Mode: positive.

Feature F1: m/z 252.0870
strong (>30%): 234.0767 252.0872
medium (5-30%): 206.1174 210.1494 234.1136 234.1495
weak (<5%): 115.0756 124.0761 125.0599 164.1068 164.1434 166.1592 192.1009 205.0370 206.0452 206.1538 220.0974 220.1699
Ion formula C12H14NO5+; adduct and structure open. (p = 1.00). Observed at 4.4 min.
Peaks:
- 115.0756 C6H11O2+
- 206.0452 C10H8NO4+ (C2H6O lost)
- 234.0767 C12H12NO4+ (H2O lost)
- 252.0872 C12H14NO5+ (precursor)

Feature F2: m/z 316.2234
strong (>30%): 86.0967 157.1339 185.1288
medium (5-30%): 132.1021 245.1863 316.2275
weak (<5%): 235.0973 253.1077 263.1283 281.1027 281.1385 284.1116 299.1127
C15H30N3O4+; most likely C15H29N3O4 as [M+H]+. No structure assigned. (p = 0.97). Observed at 4.4 min.
Chance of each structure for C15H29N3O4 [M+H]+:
- Leu-Ala-Leu, CC(C)CC(N)C(=O)NC(C)C(=O)NC(CC(C)C)C(=O)O (13%)
- something else (87%)
Peaks:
- 86.0967 C5H12N+
- 132.1021 C6H14NO2+
- 157.1339 C8H17N2O+
- 185.1288 C9H17N2O2+
- 245.1863 C12H25N2O3+ (C3H5NO lost)

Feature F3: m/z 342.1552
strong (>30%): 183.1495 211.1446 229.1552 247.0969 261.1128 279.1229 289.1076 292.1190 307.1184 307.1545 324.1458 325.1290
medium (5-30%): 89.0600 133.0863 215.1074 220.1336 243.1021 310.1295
Ion formula C16H24NO7+; adduct and structure open. (p = 1.00). Observed at 4.4 min.
Peaks:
- 89.0600 C4H9O2+
- 133.0863 C6H13O3+
- 215.1074 C14H15O2+
- 220.1336 C13H18NO2+
- 243.1021 C15H15O3+ (CH9NO4 lost)
- 247.0969 C14H15O4+ (C2H9NO3 lost)
- 261.1128 C15H17O4+ (CH7NO3 lost)
- 279.1229 C15H19O5+ (CH5NO2 lost)
- 289.1076 C16H17O5+ (2 H2O + NH3 lost)
- 292.1190 C15H18NO5+ (CH6O2 lost)
- 307.1184 C16H19O6+ (H2O + NH3 lost)
- 310.1295 C15H20NO6+ (CH4O lost)
- 324.1458 C16H22NO6+ (H2O lost)
- 325.1290 C16H21O7+ (NH3 lost)

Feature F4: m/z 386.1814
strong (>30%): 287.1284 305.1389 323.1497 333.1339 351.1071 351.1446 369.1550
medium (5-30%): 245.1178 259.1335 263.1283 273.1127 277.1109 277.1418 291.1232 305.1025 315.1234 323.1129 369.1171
C18H28NO8+; most likely C18H24O8 as [M+NH4]+. No structure assigned. (p = 0.96). Observed at 4.5 min.
Peaks:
- 245.1178 C15H17O3+
- 259.1335 C16H19O3+
- 263.1283 C15H19O4+
- 273.1127 C16H17O4+
- 287.1284 C17H19O4+ (CH9NO4 lost)
- 291.1232 C16H19O5+ (C2H9NO3 lost)
- 305.1025 C16H17O6+ (C2H11NO2 lost)
- 305.1389 C17H21O5+ (CH7NO3 lost)
- 315.1234 C18H19O5+ (H9NO3 lost)
- 323.1129 C16H19O7+ (C2H9NO lost)
- 323.1497 C17H23O6+ (CH5NO2 lost)
- 333.1339 C18H21O6+ (2 H2O + NH3 lost)
- 351.1446 C18H23O7+ (H2O + NH3 lost)
- 369.1550 C18H25O8+ (NH3 lost)

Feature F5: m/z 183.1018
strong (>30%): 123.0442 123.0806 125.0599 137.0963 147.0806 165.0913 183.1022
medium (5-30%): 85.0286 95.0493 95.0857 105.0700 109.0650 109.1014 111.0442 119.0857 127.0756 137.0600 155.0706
Ion formula C10H15O3+; adduct and structure open. (p = 1.00). Observed at 4.5 min.
Peaks:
- 85.0286 C4H5O2+ (C6H10O lost)
- 95.0493 C6H7O+ (C4H8O2 lost)
- 95.0857 C7H11+ (C3H4O3 lost)
- 105.0700 C8H9+ (C2H6O3 lost)
- 109.0650 C7H9O+ (C3H6O2 lost)
- 109.1014 C8H13+ (C2H2O3 lost)
- 111.0442 C6H7O2+ (C4H8O lost)
- 119.0857 C9H11+ (CH2O2 + H2O lost)
- 123.0442 C7H7O2+ (C3H8O lost)
- 123.0806 C8H11O+ (C2H4O2 lost)
- 125.0599 C7H9O2+ (C3H6O lost)
- 127.0756 C7H11O2+ (C3H4O lost)
- 137.0600 C8H9O2+ (C2H6O lost)
- 137.0963 C9H13O+ (CH2O2 lost)
- 147.0806 C10H11O+ (2 H2O lost)
- 155.0706 C8H11O3+ (C2H4 lost)
- 165.0913 C10H13O2+ (H2O lost)
- 183.1022 C10H15O3+ (precursor)

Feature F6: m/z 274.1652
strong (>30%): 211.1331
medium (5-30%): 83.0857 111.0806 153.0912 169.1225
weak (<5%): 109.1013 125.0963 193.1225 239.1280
Ion formula C13H24NO5+; adduct and structure open. (p = 1.00). Observed at 4.5 min.
Peaks:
- 83.0857 C6H11+
- 111.0806 C7H11O+
- 153.0912 C9H13O2+
- 169.1225 C10H17O2+
- 193.1225 C12H17O2+ (CH7NO3 lost)
- 211.1331 C12H19O3+ (CH5NO2 lost)

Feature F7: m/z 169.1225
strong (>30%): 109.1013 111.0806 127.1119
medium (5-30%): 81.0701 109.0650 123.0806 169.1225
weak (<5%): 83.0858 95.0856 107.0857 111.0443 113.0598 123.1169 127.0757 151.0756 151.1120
Ion formula C10H17O2+; adduct and structure open. (p = 1.00). Observed at 4.5 min.
Peaks:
- 81.0701 C6H9+ (C4H8O2 lost)
- 83.0858 C6H11+ (C4H6O2 lost)
- 95.0856 C7H11+ (C3H6O2 lost)
- 109.0650 C7H9O+ (C3H8O lost)
- 109.1013 C8H13+ (C2H4O2 lost)
- 111.0806 C7H11O+ (C3H6O lost)
- 123.0806 C8H11O+ (C2H6O lost)
- 127.1119 C8H15O+ (C2H2O lost)
- 169.1225 C10H17O2+ (precursor)

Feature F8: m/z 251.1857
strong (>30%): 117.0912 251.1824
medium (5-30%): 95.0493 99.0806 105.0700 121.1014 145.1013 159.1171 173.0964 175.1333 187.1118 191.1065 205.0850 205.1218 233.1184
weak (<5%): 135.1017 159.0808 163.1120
C12H27O5+; most likely C12H26O5 as [M+H]+. No structure assigned. (p = 0.99). Observed at 4.5 min.
Peaks:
- 95.0493 C6H7O+
- 99.0806 C6H11O+
- 105.0700 C8H9+
- 117.0912 C6H13O2+
- 121.1014 C9H13+
- 135.1017 C6H15O3+
- 163.1120 C11H15O+ (CH12O4 lost)
- 175.1333 C9H19O3+ (C3H8O2 lost)

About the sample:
Source given for the study: environmental samples
MS platform: Q Exactive
Material: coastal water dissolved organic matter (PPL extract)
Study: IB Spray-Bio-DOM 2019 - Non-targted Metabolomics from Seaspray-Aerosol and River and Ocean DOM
